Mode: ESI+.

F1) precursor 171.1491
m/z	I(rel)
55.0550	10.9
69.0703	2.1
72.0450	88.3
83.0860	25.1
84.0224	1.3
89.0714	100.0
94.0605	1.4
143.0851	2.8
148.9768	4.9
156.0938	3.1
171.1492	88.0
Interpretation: Peaks explained: 89.0714 C3H9N2O+, 83.0860 C6H11+, 72.0450 C3H6NO+. C9H19N2O+; most likely C9H18N2O as [M+H]+. No structure assigned. Confidence 0.90. Observed at 8.8 min.
Ranked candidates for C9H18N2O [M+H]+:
  3-Cyclohexyl-1,1-dimethylurea, CN(C)C(=O)NC1CCCCC1 0.28
  none of these 0.72

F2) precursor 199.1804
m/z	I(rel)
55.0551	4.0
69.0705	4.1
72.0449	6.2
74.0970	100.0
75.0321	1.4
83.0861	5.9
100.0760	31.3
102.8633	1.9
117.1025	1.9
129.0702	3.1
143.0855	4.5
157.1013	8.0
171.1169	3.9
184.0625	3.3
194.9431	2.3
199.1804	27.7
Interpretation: Fragments: 100.0760 C5H10NO+, 74.0970 C4H12N+. C11H23N2O+; most likely C11H22N2O as [M+H]+. No structure assigned. Confidence 0.95. Observed at 8.7 min.
Ranked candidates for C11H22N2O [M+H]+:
  3-cyclohexyl-1,1-diethylurea, CCN(CC)C(=O)NC1CCCCC1 0.20
  none of these 0.80

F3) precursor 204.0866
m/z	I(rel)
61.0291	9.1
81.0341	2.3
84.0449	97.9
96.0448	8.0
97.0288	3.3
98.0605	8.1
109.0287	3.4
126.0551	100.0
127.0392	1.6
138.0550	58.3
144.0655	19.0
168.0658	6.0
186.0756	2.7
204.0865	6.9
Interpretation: Ion formula C8H14NO5+; adduct and structure open. Confidence 1.00. Observed at 8.6 min.

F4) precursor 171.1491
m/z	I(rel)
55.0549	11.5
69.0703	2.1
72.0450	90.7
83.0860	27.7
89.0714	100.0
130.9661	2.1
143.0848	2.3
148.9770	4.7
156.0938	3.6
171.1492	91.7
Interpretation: Fragment formulas: 89.0714 C3H9N2O+, 83.0860 C6H11+, 72.0450 C3H6NO+, 55.0549 C4H7+. C9H19N2O+; most likely C9H18N2O as [M+H]+. No structure assigned. Confidence 0.90. Observed at 8.6 min.
Ranked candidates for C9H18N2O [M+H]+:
  3-Cyclohexyl-1,1-dimethylurea, CN(C)C(=O)NC1CCCCC1 0.28
  none of these 0.72

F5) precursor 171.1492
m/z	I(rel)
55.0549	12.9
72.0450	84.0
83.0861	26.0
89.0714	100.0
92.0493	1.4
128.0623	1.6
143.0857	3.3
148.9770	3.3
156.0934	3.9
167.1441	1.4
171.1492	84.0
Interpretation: Fragment formulas: 89.0714 C3H9N2O+, 83.0861 C6H11+, 72.0450 C3H6NO+, 55.0549 C4H7+. C9H19N2O+; most likely C9H18N2O as [M+H]+. No structure assigned. Confidence 0.90. Observed at 8.9 min.
Ranked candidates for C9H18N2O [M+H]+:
  3-Cyclohexyl-1,1-dimethylurea, CN(C)C(=O)NC1CCCCC1 0.28
  none of these 0.72

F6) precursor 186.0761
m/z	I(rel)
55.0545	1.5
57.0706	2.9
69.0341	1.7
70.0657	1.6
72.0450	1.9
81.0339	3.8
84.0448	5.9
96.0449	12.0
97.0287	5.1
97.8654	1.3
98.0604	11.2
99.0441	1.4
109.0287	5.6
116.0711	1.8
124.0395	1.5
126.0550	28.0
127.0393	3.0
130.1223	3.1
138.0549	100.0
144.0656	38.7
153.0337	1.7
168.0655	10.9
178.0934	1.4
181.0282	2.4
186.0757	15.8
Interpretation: Fragment formulas: 144.0656 C6H10NO3+, 138.0549 C7H8NO2+, 126.0550 C6H8NO2+, 96.0449 C5H6NO+. Ion formula C8H12NO4+; adduct and structure open. Class: Organooxygen compounds. Confidence 1.00. Observed at 8.8 min.
Ranked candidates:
  N-acetylglucosamine, CC(=O)NC1C(O)OC(CO)C(O)C1O as [M+H-2H2O]+ 0.30
  N-Acetyl-D-Mannosamine, CC(=O)NC(C=O)C(O)C(O)C(O)CO as [M+H-2H2O]+ 0.13
  CC(=O)NC1C2OCC(O2)C(O)C1O as [M+H-H2O]+ 0.09
  2-Acetamidoglucal, CC(=O)NC1=COC(CO)C(O)C1O as [M+H-H2O]+ 0.08
  CC(=O)NC1=CC(O)C(CO)OC1O as [M+H-H2O]+ 0.06
  none of these 0.34

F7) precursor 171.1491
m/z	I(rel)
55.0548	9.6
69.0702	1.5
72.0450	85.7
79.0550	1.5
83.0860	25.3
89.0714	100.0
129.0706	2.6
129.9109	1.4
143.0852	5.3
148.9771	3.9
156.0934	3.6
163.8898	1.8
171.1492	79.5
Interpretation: C9H19N2O+; most likely C9H18N2O as [M+H]+. No structure assigned. Confidence 0.90. Observed at 8.7 min.
Ranked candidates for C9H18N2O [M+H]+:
  3-Cyclohexyl-1,1-dimethylurea, CN(C)C(=O)NC1CCCCC1 0.28
  none of these 0.72

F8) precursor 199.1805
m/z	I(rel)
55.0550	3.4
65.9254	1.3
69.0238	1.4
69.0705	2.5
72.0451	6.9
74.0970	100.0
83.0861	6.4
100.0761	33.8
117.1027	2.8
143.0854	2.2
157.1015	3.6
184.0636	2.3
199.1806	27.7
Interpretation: Peaks explained: 100.0761 C5H10NO+, 74.0970 C4H12N+. C11H23N2O+; most likely C11H22N2O as [M+H]+. No structure assigned. Confidence 0.96. Observed at 8.9 min.
Ranked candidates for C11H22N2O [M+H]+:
  3-cyclohexyl-1,1-diethylurea, CCN(CC)C(=O)NC1CCCCC1 0.20
  none of these 0.80

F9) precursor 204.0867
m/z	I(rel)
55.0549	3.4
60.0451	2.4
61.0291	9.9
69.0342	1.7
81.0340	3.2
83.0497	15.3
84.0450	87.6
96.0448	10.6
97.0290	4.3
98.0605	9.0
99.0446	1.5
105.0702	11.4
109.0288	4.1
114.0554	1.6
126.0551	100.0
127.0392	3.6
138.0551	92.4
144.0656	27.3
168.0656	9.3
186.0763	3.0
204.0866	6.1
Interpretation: Fragments: 138.0551 C7H8NO2+, 126.0551 C6H8NO2+. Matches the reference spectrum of N-acetylglucosamine. Formula C8H15NO6, ion [M+H-H2O]+, structure CC(O)=NC1C(O)OC(CO)C(O)C1O. Observed at 8.8 min.

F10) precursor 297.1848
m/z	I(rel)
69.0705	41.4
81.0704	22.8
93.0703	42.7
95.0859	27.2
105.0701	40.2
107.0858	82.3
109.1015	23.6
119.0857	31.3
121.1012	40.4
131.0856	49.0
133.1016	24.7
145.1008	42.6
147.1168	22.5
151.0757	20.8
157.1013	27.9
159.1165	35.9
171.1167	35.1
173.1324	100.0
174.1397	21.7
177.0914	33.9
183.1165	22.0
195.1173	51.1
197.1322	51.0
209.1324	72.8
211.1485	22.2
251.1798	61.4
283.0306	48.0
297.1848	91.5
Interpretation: Main product ions: 209.1324 C16H17+, 173.1324 C13H17+, 107.0858 C8H11+. Ion formula C20H25O2+; adduct and structure open. Confidence 1.00. Observed at 8.7 min.

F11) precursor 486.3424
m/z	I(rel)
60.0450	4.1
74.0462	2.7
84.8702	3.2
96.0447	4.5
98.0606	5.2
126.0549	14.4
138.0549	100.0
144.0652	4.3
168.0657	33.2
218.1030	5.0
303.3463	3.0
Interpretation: Peaks explained: 168.0657 C8H10NO3+, 138.0549 C7H8NO2+, 126.0549 C6H8NO2+. Ion formula C26H48NO7+; adduct and structure open. Confidence 0.98. Observed at 8.6 min.

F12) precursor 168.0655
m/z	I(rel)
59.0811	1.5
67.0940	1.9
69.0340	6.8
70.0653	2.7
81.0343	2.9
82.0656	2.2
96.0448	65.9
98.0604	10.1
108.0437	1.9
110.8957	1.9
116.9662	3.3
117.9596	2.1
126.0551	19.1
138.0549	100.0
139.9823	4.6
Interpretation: Fragments: 138.0549 C7H8NO2+, 96.0448 C5H6NO+. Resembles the [M+H-2H2O]+ spectrum of N-acetylglucosamine (CC(O)=NC1C(O)OC(CO)C(O)C1O, m/z 186.0761); the precursor differs by -H2O. That gives C8H10NO3+. Treat the relationship as a lead only. Co-elutes with F11, which gives this ion as a fragment: possibly formed in the source. Observed at 8.7 min.

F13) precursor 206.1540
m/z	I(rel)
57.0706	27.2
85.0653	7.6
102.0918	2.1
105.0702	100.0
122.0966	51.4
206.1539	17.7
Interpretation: Fragment formulas: 122.0966 C8H12N+, 105.0702 C8H9+, 85.0653 C5H9O+, 57.0706 C4H9+. C13H20NO+; most likely C13H19NO as [M+H]+. No structure assigned. Class: Fatty Acyls. Confidence 0.99. Observed at 8.9 min.
Ranked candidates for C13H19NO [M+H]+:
  N-(2-phenylethyl)pentanamide, CCCCC(=O)NCCc1ccccc1 0.19
  3-methyl-n-(2-phenylethyl)butanamide, CC(C)CC(=O)NCCc1ccccc1 0.19
  2-Methylbutyric acid 2-phenylethylamide, CCC(C)C(=O)NCCc1ccccc1 0.03
  none of these 0.59

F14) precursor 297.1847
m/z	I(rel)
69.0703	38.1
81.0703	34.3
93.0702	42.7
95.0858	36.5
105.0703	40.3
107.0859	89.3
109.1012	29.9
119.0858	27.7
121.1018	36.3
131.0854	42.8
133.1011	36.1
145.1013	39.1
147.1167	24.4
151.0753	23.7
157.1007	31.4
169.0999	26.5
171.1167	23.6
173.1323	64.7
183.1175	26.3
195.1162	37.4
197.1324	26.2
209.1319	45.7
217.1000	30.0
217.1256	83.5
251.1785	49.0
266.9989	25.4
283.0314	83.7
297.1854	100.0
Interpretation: Assigned ions: 173.1323 C13H17+, 107.0859 C8H11+. Ion formula C20H25O2+; adduct and structure open. Confidence 1.00. Observed at 8.8 min.

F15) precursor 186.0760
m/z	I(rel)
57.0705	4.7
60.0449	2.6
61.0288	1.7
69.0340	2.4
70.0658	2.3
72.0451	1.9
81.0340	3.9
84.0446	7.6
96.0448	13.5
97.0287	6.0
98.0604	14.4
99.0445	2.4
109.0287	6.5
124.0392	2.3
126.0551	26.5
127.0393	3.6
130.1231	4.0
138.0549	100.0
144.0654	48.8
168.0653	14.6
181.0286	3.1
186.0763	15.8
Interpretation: Assigned ions: 168.0653 C8H10NO3+, 144.0654 C6H10NO3+, 138.0549 C7H8NO2+, 126.0551 C6H8NO2+. Ion formula C8H12NO4+; adduct and structure open. Confidence 1.00. Observed at 8.7 min.
Ranked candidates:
  N-acetylglucosamine, CC(=O)NC1C(O)OC(CO)C(O)C1O as [M+H-2H2O]+ 0.30
  N-Acetyl-D-Mannosamine, CC(=O)NC(C=O)C(O)C(O)C(O)CO as [M+H-2H2O]+ 0.13
  CC(=O)NC1C2OCC(O2)C(O)C1O as [M+H-H2O]+ 0.09
  2-Acetamidoglucal, CC(=O)NC1=COC(CO)C(O)C1O as [M+H-H2O]+ 0.08
  CC(=O)NC1=CC(O)C(CO)OC1O as [M+H-H2O]+ 0.06
  none of these 0.34

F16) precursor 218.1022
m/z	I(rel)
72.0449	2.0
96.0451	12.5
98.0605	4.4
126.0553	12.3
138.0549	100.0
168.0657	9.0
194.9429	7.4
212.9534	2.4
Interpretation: Fragment formulas: 138.0549 C7H8NO2+, 96.0451 C5H6NO+. Ion formula C9H16NO5+; adduct and structure open. Class: Organooxygen compounds. Confidence 1.00. Observed at 8.7 min.

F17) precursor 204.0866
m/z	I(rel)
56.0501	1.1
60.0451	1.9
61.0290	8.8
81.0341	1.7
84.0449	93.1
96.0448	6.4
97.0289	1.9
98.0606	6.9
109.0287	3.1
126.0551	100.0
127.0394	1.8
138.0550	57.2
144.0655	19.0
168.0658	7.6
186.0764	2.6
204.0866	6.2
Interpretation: Assigned ions: 144.0655 C6H10NO3+, 138.0550 C7H8NO2+, 126.0551 C6H8NO2+, 84.0449 C4H6NO+. Ion formula C8H14NO5+; adduct and structure open. Confidence 1.00. Observed at 8.7 min.

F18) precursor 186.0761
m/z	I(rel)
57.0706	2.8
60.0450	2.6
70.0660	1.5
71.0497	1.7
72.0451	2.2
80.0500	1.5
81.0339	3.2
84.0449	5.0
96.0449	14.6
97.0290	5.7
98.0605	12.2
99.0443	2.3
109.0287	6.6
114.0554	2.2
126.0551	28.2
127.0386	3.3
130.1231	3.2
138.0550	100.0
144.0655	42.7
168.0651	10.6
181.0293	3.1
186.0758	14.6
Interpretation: Fragment formulas: 168.0651 C8H10NO3+, 144.0655 C6H10NO3+, 138.0550 C7H8NO2+, 126.0551 C6H8NO2+, 98.0605 C5H8NO+, 96.0449 C5H6NO+. Ion formula C8H12NO4+; adduct and structure open. Confidence 1.00. Observed at 8.8 min.
Ranked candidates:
  N-acetylglucosamine, CC(=O)NC1C(O)OC(CO)C(O)C1O as [M+H-2H2O]+ 0.30
  N-Acetyl-D-Mannosamine, CC(=O)NC(C=O)C(O)C(O)C(O)CO as [M+H-2H2O]+ 0.13
  CC(=O)NC1C2OCC(O2)C(O)C1O as [M+H-H2O]+ 0.09
  2-Acetamidoglucal, CC(=O)NC1=COC(CO)C(O)C1O as [M+H-H2O]+ 0.08
  CC(=O)NC1=CC(O)C(CO)OC1O as [M+H-H2O]+ 0.06
  none of these 0.34

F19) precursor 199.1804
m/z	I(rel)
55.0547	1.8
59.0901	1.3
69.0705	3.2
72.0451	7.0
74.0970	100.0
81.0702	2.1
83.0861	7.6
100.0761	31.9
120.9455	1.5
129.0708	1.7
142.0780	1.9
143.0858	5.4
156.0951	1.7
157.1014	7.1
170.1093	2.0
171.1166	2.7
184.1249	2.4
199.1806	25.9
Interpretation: Main product ions: 100.0761 C5H10NO+, 83.0861 C6H11+, 74.0970 C4H12N+, 72.0451 C3H6NO+. C11H23N2O+; most likely C11H22N2O as [M+H]+. No structure assigned. Confidence 0.95. Observed at 8.8 min.
Ranked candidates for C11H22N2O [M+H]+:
  3-cyclohexyl-1,1-diethylurea, CCN(CC)C(=O)NC1CCCCC1 0.20
  none of these 0.80

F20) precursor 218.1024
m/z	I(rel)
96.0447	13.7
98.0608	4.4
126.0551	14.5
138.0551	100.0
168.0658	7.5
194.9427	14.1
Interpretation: Fragment formulas: 138.0551 C7H8NO2+, 126.0551 C6H8NO2+, 96.0447 C5H6NO+. Ion formula C9H16NO5+; adduct and structure open. Confidence 1.00. Observed at 8.9 min.

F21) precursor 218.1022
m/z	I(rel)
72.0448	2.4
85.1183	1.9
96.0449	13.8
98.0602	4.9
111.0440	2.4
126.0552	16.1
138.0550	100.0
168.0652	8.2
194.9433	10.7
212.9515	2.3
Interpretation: Fragment formulas: 138.0550 C7H8NO2+, 126.0552 C6H8NO2+. Ion formula C9H16NO5+; adduct and structure open. Confidence 1.00. Observed at 8.8 min.

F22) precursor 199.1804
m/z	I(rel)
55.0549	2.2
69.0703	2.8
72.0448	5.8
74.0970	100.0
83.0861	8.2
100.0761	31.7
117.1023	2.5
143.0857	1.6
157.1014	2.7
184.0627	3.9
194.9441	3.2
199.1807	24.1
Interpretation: Peaks explained: 100.0761 C5H10NO+, 83.0861 C6H11+, 74.0970 C4H12N+, 72.0448 C3H6NO+. C11H23N2O+; most likely C11H22N2O as [M+H]+. No structure assigned. Confidence 0.96. Observed at 8.6 min.
Ranked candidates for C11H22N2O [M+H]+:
  3-cyclohexyl-1,1-diethylurea, CCN(CC)C(=O)NC1CCCCC1 0.20
  none of these 0.80

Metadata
Sample origin: Calothrix sp. PCC 6303
Acquired on: Q Exactive HF
Setting: shaking flask culture
Extract: solid phase extraction
Material: culture supernatant
Dataset: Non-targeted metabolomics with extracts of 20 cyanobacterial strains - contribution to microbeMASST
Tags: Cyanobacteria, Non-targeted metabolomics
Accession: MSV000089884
